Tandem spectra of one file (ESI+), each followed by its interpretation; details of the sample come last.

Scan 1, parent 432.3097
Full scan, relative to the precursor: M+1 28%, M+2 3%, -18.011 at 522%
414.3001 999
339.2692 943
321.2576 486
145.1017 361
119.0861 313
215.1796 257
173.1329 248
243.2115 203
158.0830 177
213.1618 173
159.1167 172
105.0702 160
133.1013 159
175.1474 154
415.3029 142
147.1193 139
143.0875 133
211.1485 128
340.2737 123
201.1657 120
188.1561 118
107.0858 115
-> Ion formula C26H42NO4+; adduct and structure open. Class: Steroids and steroid derivatives. Confidence 1.00. Retention 7.2 min. CE 15.
Peak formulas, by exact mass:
- 414.3001 C26H40NO3+ (H2O lost)
- 339.2692 C24H35O+ (C2H7NO3 lost)
- 321.2576 C24H33+
- 243.2115 C18H27+
- 215.1796 C16H23+
- 211.1485 C16H19+
- 201.1657 C15H21+
- 175.1474 C13H19+
- 173.1329 C13H17+
- 159.1167 C12H15+
- 145.1017 C11H13+
- 133.1013 C10H13+
- 119.0861 C9H11+
- 107.0858 C8H11+
- 105.0702 C8H9+

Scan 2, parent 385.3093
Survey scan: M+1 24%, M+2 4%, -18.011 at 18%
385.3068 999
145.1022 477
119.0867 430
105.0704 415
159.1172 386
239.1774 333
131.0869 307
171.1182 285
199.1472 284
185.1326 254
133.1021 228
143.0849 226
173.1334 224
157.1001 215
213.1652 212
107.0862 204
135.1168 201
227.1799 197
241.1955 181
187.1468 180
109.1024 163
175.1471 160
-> Ion formula C26H41O2+; adduct and structure open. Confidence 1.00. Retention 6.8 min. CE 15.
Peak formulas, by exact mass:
- 385.3068 C26H41O2+ (precursor)
- 241.1955 C18H25+
- 227.1799 C17H23+
- 213.1652 C16H21+
- 199.1472 C15H19+
- 187.1468 C14H19+
- 185.1326 C14H17+
- 175.1471 C13H19+
- 173.1334 C13H17+
- 171.1182 C13H15+
- 159.1172 C12H15+
- 157.1001 C12H13+
- 145.1022 C11H13+
- 143.0849 C11H11+
- 135.1168 C10H15+
- 133.1021 C10H13+
- 131.0869 C10H11+
- 119.0867 C9H11+
- 109.1024 C8H13+
- 107.0862 C8H11+
- 105.0704 C8H9+

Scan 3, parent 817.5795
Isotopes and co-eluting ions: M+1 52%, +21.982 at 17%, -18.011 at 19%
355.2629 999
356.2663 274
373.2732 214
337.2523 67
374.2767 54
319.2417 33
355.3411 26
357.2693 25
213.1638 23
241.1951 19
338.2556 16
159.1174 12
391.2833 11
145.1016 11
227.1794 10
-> Ion formula probably C48H81O10+. Confidence 0.72. Retention 6.8 min. CE 15.
Possible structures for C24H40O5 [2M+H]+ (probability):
- cholic acid, CC(CCC(=O)O)C1CCC2C3C(O)CC4CC(O)CCC4(C)C3CC(O)C12C (0.30)
- something else (0.70)
Peak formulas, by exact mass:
- 373.2732 C24H37O3+
- 355.2629 C24H35O2+
- 337.2523 C24H33O+

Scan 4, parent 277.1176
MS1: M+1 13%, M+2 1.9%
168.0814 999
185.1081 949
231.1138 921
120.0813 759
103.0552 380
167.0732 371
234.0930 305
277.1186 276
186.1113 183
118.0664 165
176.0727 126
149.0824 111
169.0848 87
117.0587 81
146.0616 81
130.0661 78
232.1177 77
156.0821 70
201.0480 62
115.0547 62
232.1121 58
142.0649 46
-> Likely formula C14H16N2O4 ([M+H]+, ion C14H17N2O4+). Class: Carboxylic acids and derivatives. Confidence 0.92. Retention 2.1 min. CE 15.
Possible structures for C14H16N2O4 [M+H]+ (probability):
- N#CCCC(NC(Cc1ccccc1)C(=O)O)C(=O)O (in silico) (0.16)
- something else (0.84)
Peak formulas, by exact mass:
- 277.1186 C14H17N2O4+ (precursor)
- 231.1138 C13H15N2O2+ (CH2O2 lost)
- 185.1081 C12H13N2+ (C2H4O4 lost)
- 168.0814 C12H10N+
- 156.0821 C11H10N+
- 149.0824 C6H13O4+
- 142.0649 C10H8N+
- 130.0661 C9H8N+
- 120.0813 C8H10N+
- 118.0664 C8H8N+
- 115.0547 C9H7+
- 103.0552 C8H7+

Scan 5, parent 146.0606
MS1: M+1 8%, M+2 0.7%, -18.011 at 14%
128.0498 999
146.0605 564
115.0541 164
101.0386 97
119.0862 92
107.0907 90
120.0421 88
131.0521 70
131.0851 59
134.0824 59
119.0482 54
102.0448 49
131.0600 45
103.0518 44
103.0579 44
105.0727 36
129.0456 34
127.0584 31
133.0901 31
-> Ion formula C9H8NO+; adduct and structure open. Confidence 0.97. Retention 2.6 min. CE 15.
Peak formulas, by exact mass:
- 146.0605 C9H8NO+ (precursor)
- 128.0498 C9H6N+ (H2O lost)
- 119.0482 C8H7O+ (HCN lost)
- 101.0386 C8H5+ (CH3NO lost)

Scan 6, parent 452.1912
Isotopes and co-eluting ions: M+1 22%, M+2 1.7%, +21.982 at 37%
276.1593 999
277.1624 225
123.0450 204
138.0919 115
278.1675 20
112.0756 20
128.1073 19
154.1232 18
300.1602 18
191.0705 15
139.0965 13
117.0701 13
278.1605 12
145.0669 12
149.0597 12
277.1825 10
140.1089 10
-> Likely formula C22H29NO9 ([M+H]+, ion C22H30NO9+). Class: Organooxygen compounds. Confidence 0.93. Retention 4.8 min. CE 15.
Possible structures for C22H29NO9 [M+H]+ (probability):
- O=C(O)C1OC(Oc2cc(CCC=CC(=O)N3CCCCC3)ccc2O)C(O)C(O)C1O (in silico) (0.08)
- O=C(O)C1OC(Oc2ccc(CCC=CC(=O)N3CCCCC3)cc2O)C(O)C(O)C1O (in silico) (0.03)
- something else (0.89)
Peak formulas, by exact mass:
- 276.1593 C16H22NO3+
- 138.0919 C8H12NO+
- 123.0450 C7H7O2+

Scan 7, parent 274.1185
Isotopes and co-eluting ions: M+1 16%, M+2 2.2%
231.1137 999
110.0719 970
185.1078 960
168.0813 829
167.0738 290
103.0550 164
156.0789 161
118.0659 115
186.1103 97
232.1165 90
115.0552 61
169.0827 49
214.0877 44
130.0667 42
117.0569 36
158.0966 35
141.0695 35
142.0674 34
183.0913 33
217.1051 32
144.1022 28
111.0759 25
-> Likely formula C14H15N3O3 ([M+H]+, ion C14H16N3O3+). Class: Carboxylic acids and derivatives. Confidence 0.95. Retention 2.0 min. CE 15.
Possible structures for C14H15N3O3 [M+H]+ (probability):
- O=C(Cc1ccccc1)NC(Cc1cnc[nH]1)C(=O)O (0.15)
- something else (0.85)
Peak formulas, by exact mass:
- 231.1137 C13H15N2O2+ (HNCO lost)
- 214.0877 C13H12NO2+ (CH4N2O lost)
- 185.1078 C12H13N2+ (C2H3NO3 lost)
- 168.0813 C12H10N+
- 130.0667 C9H8N+
- 118.0659 C8H8N+
- 115.0552 C9H7+
- 110.0719 C5H8N3+
- 103.0550 C8H7+

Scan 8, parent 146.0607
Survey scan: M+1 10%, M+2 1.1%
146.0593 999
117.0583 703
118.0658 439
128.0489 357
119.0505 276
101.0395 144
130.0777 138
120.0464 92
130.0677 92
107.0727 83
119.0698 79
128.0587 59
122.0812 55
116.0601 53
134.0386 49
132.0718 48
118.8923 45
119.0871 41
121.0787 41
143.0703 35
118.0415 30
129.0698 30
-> Ion formula C9H8NO+; adduct and structure open. Confidence 0.99. Retention 2.2 min. CE 15.
Peak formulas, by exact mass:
- 146.0593 C9H8NO+ (precursor)
- 128.0489 C9H6N+ (H2O lost)
- 119.0505 C8H7O+ (HCN lost)
- 118.0658 C8H8N+ (CO lost)
- 101.0395 C8H5+ (CH3NO lost)

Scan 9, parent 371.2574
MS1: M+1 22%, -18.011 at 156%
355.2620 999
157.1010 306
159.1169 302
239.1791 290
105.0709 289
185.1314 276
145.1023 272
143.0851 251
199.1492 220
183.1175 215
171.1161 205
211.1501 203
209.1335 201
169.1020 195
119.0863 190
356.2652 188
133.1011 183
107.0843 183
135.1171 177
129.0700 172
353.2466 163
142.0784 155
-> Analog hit: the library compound | CC(C=CC(=O)O)C1CCC2C3C(O)CC4CC(O)CCC4(C)C3CCC12C | [M+H-H2O]+ | delta -2.0157 | -H2. Ion formula C24H35O3+. The formula is firmer than the structure. Retention 6.7 min. CE 15.
Peak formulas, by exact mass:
- 353.2466 C24H33O2+ (H2O lost)
- 239.1791 C18H23+
- 211.1501 C16H19+
- 209.1335 C16H17+
- 199.1492 C15H19+
- 185.1314 C14H17+
- 183.1175 C14H15+
- 171.1161 C13H15+
- 169.1020 C13H13+
- 159.1169 C12H15+
- 157.1010 C12H13+
- 145.1023 C11H13+
- 143.0851 C11H11+
- 135.1171 C10H15+
- 133.1011 C10H13+
- 129.0700 C10H9+
- 119.0863 C9H11+
- 107.0843 C8H11+
- 105.0709 C8H9+

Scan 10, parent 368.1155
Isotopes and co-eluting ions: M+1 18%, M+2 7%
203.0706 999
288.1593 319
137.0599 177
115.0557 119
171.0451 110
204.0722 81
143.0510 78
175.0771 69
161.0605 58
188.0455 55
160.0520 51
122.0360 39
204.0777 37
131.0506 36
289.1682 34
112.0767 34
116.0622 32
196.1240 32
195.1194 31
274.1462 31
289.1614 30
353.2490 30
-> Likely formula C17H21NO6S ([M+H]+, ion C17H22NO6S+). Confidence 0.93. Retention 6.4 min. CE 15.
Possible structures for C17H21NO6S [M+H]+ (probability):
- COc1cc(C=CC=CC(=O)N2CCCCC2)ccc1OS(=O)(=O)O (in silico) (0.21)
- something else (0.79)
Peak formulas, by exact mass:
- 288.1593 C17H22NO3+ (SO3 lost)
- 203.0706 C12H11O3+
- 171.0451 C11H7O2+
- 161.0605 C10H9O2+
- 137.0599 C8H9O2+
- 115.0557 C9H7+

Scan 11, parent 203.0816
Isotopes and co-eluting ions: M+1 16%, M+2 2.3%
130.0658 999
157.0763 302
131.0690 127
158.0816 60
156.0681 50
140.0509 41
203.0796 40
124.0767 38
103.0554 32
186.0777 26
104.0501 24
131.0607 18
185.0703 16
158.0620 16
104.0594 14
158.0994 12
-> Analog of Indole-3-acetyl-L-alanine (CC(NC(=O)Cc1c[nH]c2ccccc12)C(=O)O); mass difference -44.0262, -C2H4O. That gives C11H10N2O2 ([M+H]+). The scaffold is a hypothesis. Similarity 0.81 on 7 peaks. Retention 1.5 min. CE 15.
Peak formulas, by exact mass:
- 203.0796 C11H11N2O2+ (precursor)
- 185.0703 C11H9N2O+ (H2O lost)
- 157.0763 C10H9N2+ (CH2O2 lost)
- 130.0658 C9H8N+ (C2H3NO2 lost)

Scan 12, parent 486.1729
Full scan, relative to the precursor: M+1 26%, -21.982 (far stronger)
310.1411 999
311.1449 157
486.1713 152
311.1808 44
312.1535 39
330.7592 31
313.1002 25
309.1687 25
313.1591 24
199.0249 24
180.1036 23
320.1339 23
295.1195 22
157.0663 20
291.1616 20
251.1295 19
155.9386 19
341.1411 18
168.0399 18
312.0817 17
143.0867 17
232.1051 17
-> Likely formula C23H29NO9 ([M+Na]+, ion C23H29NNaO9+). Another ion of the same compound would help confirm this. Confidence 0.91. Retention 5.9 min. CE 15.
Peak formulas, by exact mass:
- 486.1713 C23H29NNaO9+ (precursor)
- 310.1411 C17H21NNaO3+

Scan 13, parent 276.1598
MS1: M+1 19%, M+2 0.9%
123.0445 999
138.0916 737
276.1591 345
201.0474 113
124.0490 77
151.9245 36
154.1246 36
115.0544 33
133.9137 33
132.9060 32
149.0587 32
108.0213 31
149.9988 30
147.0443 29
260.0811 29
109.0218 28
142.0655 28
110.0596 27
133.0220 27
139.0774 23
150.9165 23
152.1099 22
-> Likely formula C16H21NO3 ([M+H]+, ion C16H22NO3+). Confidence 0.94. Retention 5.7 min. CE 15.
Possible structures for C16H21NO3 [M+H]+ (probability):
- O=C(C=CCCc1ccc(O)c(O)c1)N1CCCCC1 (in silico) (0.19)
- something else (0.81)
Peak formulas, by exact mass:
- 276.1591 C16H22NO3+ (precursor)
- 138.0916 C8H12NO+
- 123.0445 C7H7O2+

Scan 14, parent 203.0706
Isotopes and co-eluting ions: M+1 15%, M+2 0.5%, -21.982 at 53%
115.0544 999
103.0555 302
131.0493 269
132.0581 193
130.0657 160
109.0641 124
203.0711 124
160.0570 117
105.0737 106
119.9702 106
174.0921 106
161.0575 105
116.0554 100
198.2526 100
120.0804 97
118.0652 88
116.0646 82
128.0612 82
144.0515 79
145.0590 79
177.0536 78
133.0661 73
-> Ion formula C12H11O3+; adduct and structure open. Confidence 0.98. Retention 3.5 min. CE 15.
Peak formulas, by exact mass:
- 203.0711 C12H11O3+ (precursor)
- 177.0536 C10H9O3+ (C2H2 lost)
- 133.0661 C9H9O+ (C3H2O2 lost)
- 131.0493 C9H7O+ (C3H4O2 lost)
- 115.0544 C9H7+ (C3H4O3 lost)
- 103.0555 C8H7+

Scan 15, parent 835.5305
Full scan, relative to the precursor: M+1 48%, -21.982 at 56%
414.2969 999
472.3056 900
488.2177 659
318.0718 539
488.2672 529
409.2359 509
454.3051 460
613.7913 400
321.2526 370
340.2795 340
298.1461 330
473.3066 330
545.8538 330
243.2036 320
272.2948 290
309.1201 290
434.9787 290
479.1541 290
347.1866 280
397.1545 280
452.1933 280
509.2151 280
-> Ion formula C48H76NaO10+; adduct and structure open. Another ion of the same compound would help confirm this. Confidence 0.96. Retention 7.2 min. CE 15.
Peak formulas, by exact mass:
- 509.2151 C27H34NaO8+
- 347.1866 C20H27O5+
- 309.1201 C12H21O9+

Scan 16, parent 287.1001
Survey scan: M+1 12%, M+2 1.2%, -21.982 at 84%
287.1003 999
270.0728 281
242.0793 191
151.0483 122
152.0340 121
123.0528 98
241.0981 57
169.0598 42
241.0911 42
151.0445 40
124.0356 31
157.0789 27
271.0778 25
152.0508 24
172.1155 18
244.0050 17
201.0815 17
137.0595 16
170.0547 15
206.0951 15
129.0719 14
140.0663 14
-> Ion formula C13H16N2NaO4+; adduct and structure open. Confidence 0.98. Retention 2.3 min. CE 15.
Possible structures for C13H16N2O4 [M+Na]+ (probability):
- Phenylacetylglutamine, NC(=O)CCC(NC(=O)Cc1ccccc1)C(=O)O (0.20)
- something else (0.80)
Peak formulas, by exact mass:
- 287.1003 C13H16N2NaO4+ (precursor)
- 270.0728 C13H13NNaO4+ (NH3 lost)
- 242.0793 C12H13NNaO3+ (CH3NO lost)
- 152.0340 C7H6NO3+
- 151.0483 C5H8N2NaO2+
- 137.0595 C8H9O2+
- 124.0356 C4H7NNaO2+
- 123.0528 C4H8N2NaO+

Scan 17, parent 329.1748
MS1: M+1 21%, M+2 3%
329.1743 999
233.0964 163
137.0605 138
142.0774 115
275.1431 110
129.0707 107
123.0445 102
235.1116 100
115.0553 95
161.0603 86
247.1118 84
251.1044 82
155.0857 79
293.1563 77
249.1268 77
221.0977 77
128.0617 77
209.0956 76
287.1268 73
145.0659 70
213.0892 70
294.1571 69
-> Ion formula C20H25O4+; adduct and structure open. Confidence 0.96. Retention 6.0 min. CE 15.
Peak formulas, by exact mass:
- 329.1743 C20H25O4+ (precursor)
- 293.1563 C20H21O2+ (2 H2O lost)
- 287.1268 C17H19O4+ (C3H6 lost)
- 275.1431 C20H19O+ (3 H2O lost)
- 249.1268 C18H17O+ (C2H8O3 lost)
- 247.1118 C18H15O+ (C2H10O3 lost)
- 235.1116 C17H15O+ (C3H10O3 lost)
- 233.0964 C17H13O+ (C3H12O3 lost)
- 209.0956 C15H13O+
- 161.0603 C10H9O2+
- 155.0857 C12H11+
- 145.0659 C10H9O+
- 137.0605 C8H9O2+
- 129.0707 C10H9+
- 123.0445 C7H7O2+
- 115.0553 C9H7+

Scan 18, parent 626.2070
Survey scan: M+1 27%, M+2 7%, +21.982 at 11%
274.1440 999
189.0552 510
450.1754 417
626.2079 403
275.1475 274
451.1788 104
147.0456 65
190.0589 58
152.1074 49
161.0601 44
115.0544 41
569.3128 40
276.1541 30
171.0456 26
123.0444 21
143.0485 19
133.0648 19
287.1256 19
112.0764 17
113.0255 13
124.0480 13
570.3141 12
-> Likely formula C28H35NO15 ([M+H]+, ion C28H36NO15+). Confidence 0.95. Retention 3.1 min. CE 15.
Peak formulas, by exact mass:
- 626.2079 C28H36NO15+ (precursor)
- 450.1754 C22H28NO9+
- 274.1440 C16H20NO3+
- 189.0552 C11H9O3+
- 161.0601 C10H9O2+
- 152.1074 C9H14NO+
- 147.0456 C9H7O2+
- 115.0544 C9H7+

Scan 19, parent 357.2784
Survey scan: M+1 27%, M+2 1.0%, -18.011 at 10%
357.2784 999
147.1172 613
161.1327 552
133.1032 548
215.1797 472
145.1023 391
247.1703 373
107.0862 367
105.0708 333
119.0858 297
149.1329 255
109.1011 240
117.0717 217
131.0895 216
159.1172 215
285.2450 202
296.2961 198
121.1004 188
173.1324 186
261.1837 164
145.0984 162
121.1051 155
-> Ion formula C24H37O2+; adduct and structure open. Confidence 1.00. Retention 8.1 min. CE 15.
Peak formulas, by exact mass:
- 357.2784 C24H37O2+ (precursor)
- 261.1837 C17H25O2+ (C7H12 lost)
- 247.1703 C16H23O2+
- 215.1797 C16H23+
- 173.1324 C13H17+
- 161.1327 C12H17+
- 159.1172 C12H15+
- 149.1329 C11H17+
- 147.1172 C11H15+
- 145.1023 C11H13+
- 121.1004 C9H13+
- 119.0858 C9H11+
- 109.1011 C8H13+
- 107.0862 C8H11+
- 105.0708 C8H9+

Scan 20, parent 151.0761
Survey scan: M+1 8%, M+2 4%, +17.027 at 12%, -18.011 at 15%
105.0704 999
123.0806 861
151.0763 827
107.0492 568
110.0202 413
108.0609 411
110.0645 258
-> Ion formula C9H11O2+; adduct and structure open. Confidence 0.95. Retention 5.3 min. CE 15.
Peak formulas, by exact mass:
- 151.0763 C9H11O2+ (precursor)
- 123.0806 C8H11O+ (CO lost)
- 107.0492 C7H7O+ (C2H4O lost)
- 105.0704 C8H9+ (CH2O2 lost)

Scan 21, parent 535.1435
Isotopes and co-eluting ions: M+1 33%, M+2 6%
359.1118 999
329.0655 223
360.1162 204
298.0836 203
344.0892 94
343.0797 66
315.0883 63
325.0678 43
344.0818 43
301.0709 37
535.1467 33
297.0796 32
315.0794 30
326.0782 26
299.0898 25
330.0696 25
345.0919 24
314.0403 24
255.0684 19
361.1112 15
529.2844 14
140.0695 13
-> Likely formula C25H26O13 ([M+H]+, ion C25H27O13+). Class: Flavonoids. Confidence 0.94. Retention 4.8 min. CE 15.
Peak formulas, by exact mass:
- 535.1467 C25H27O13+ (precursor)
- 359.1118 C19H19O7+
- 343.0797 C18H15O7+
- 329.0655 C17H13O7+
- 315.0883 C17H15O6+

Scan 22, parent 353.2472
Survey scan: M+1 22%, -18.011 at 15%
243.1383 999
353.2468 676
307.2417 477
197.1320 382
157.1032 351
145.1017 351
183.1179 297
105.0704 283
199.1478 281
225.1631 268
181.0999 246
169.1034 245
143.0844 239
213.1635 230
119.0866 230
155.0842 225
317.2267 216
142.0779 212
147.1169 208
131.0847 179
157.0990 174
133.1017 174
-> Ion formula C24H33O2+; adduct and structure open. Class: Steroids and steroid derivatives. Confidence 1.00. Retention 7.1 min. CE 15.
Peak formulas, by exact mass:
- 353.2468 C24H33O2+ (precursor)
- 317.2267 C24H29+ (2 H2O lost)
- 307.2417 C23H31+ (CH2O2 lost)
- 243.1383 C16H19O2+
- 225.1631 C17H21+
- 213.1635 C16H21+
- 199.1478 C15H19+
- 197.1320 C15H17+
- 183.1179 C14H15+
- 181.0999 C14H13+
- 147.1169 C11H15+
- 145.1017 C11H13+
- 143.0844 C11H11+
- 133.1017 C10H13+
- 131.0847 C10H11+
- 119.0866 C9H11+
- 105.0704 C8H9+

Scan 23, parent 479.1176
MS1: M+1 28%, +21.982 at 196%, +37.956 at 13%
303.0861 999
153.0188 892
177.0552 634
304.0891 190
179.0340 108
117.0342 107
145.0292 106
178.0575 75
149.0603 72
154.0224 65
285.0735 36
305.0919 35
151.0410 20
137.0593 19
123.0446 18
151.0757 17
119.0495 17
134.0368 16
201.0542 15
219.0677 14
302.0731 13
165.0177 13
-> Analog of eriodictoyl-7-O-beta-D-glucopyranosiduronic acid (O=C1CC(c2ccc(O)c(O)c2)Oc2cc(OC3OC(C(=O)O)C(O)C(O)C3O)cc(O)c21); mass difference +14.0157, +CH2. So [M+H]+ of C22H22O12. Reads as one more CH2 (methylated form or homolog). Treat the relationship as a lead only. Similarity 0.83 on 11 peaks. Retention 4.6 min. CE 15.
Peak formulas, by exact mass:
- 303.0861 C16H15O6+
- 285.0735 C16H13O5+
- 201.0542 C12H9O3+
- 179.0340 C9H7O4+
- 177.0552 C10H9O3+
- 153.0188 C7H5O4+
- 151.0757 C9H11O2+
- 149.0603 C9H9O2+
- 145.0292 C9H5O2+
- 137.0593 C8H9O2+
- 123.0446 C7H7O2+
- 117.0342 C8H5O+

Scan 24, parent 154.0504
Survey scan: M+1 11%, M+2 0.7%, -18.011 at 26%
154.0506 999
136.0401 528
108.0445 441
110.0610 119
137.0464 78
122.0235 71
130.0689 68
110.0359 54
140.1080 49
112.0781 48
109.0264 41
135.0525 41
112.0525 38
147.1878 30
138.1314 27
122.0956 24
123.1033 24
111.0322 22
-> Likely formula C7H7NO3 ([M+H]+, ion C7H8NO3+). Confidence 0.94. Retention 1.3 min. CE 15.
Possible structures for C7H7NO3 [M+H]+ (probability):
- 5-Aminosalicylic acid, Nc1ccc(O)c(C(=O)O)c1 (0.14)
- 2-Amino-5-hydroxybenzoic acid, Nc1ccc(O)cc1C(=O)O (0.03)
- something else (0.83)
Peak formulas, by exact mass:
- 154.0506 C7H8NO3+ (precursor)
- 136.0401 C7H6NO2+ (H2O lost)
- 122.0235 C6H4NO2+ (CH4O lost)
- 110.0610 C6H8NO+ (CO2 lost)
- 108.0445 C6H6NO+ (CH2O2 lost)

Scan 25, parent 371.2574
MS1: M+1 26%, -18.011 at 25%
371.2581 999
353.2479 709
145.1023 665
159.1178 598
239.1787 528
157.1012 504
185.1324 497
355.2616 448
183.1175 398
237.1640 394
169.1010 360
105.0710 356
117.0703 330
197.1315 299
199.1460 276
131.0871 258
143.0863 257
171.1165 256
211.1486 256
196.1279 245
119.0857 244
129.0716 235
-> Likely formula C24H38O5 ([M+H-2H2O]+, ion C24H35O3+). Class: Steroids and steroid derivatives. Confidence 0.86. Retention 7.4 min. CE 15.
Possible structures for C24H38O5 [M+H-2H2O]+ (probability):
- CC(CCC(=O)O)C1CCC2C3C(=CC(O)C12C)C1(C)CCC(O)CC1CC3O (0.12)
- something else (0.88)
Peak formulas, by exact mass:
- 371.2581 C24H35O3+ (precursor)
- 353.2479 C24H33O2+ (H2O lost)
- 239.1787 C18H23+
- 237.1640 C18H21+
- 211.1486 C16H19+
- 197.1315 C15H17+
- 185.1324 C14H17+
- 183.1175 C14H15+
- 171.1165 C13H15+
- 169.1010 C13H13+
- 159.1178 C12H15+
- 157.1012 C12H13+
- 145.1023 C11H13+
- 143.0863 C11H11+
- 131.0871 C10H11+
- 119.0857 C9H11+
- 117.0703 C9H9+
- 105.0710 C8H9+

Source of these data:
Mass spectrometer: Waters SYNAPT G2-S
